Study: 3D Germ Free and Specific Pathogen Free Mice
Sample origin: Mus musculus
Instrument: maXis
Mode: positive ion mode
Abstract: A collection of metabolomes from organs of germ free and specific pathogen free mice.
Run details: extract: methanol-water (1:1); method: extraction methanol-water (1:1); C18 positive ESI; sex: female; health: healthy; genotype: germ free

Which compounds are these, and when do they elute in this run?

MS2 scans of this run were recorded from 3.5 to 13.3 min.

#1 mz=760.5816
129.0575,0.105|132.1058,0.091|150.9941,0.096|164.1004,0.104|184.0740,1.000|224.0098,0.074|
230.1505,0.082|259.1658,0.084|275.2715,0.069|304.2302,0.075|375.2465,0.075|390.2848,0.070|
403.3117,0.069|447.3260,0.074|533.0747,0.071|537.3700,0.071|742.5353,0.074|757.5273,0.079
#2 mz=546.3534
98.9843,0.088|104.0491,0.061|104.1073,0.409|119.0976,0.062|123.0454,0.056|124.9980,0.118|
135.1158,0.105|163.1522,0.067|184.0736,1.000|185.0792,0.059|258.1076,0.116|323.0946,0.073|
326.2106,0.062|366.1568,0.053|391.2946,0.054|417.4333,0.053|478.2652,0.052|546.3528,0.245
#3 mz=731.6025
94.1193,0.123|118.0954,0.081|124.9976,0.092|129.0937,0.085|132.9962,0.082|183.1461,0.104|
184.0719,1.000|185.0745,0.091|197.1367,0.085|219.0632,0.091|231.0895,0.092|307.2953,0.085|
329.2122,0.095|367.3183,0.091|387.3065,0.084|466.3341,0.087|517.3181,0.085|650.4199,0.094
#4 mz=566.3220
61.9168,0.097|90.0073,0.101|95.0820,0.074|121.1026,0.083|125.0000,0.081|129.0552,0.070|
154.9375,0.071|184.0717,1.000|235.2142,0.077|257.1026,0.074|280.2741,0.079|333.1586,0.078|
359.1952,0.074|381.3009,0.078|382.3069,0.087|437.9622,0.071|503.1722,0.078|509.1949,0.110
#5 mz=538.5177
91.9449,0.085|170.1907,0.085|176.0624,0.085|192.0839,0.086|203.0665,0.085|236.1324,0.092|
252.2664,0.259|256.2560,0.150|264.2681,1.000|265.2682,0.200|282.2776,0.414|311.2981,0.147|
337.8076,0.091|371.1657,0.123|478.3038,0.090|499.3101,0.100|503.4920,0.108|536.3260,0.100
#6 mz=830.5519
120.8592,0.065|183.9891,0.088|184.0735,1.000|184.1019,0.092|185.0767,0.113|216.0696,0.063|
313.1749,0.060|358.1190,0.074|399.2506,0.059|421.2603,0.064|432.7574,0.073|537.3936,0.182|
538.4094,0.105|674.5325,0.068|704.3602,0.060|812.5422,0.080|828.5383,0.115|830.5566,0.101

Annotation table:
1 (760.5816): Lipid: PC 34:1 (C42H82NO8P, [M+H]+). It comes off at 9.65 min.
Peaks:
129.0575 C9H7N+•
224.0098 C9H7NO4P+
447.3260 C24H48O5P+
2 (546.3534): lysophosphatidylcholine; LPC 20:3; C28H52NO7P; [M+H]+. Double-bond position and branching are not determined. It comes off at 6.84 min.
Peaks:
98.9843 H4O4P+
104.0491 C7H6N+
104.1073 C5H14NO+
326.2106 C14H33NO5P+
546.3528 precursor
3 (731.6025): sphingomyelin; SM 36:1;O2; C41H83N2O6P; [M+H]+. Sum composition; the individual chains are not resolved. It comes off at 8.80 min.
Peaks:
124.9976 C4HN2O3+
231.0895 C9H16N2O3P+
387.3065 C29H39+
4 (566.3220): The ion is C28H50NNaO7P+. This ion alone may not settle the call. It comes off at 6.57 min.
Peaks:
129.0552 C6H9O3+
154.9375 CO7P+
333.1586 C17H27NaO3P+
359.1952 C16H33NaO5P+
381.3009 C23H41O4+
5 (538.5177): ceramide; Cer 18:1;O2/16:0; C34H67NO3; [M+H]+. It comes off at 12.77 min.
Peaks:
170.1907 C11H24N+
264.2681 C18H34N+
282.2776 C18H36NO+
6 (830.5519): The ion is C44H81NO11P+. Likely class: Glycerophospholipids. It comes off at 8.76 min.
Peaks:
358.1190 C19H21NO4P+
421.2603 C24H37O6+
537.3936 C28H58O7P+
538.4094 C31H56NO6+
812.5422 C44H79NO10P+ (H2O lost)
830.5566 precursor
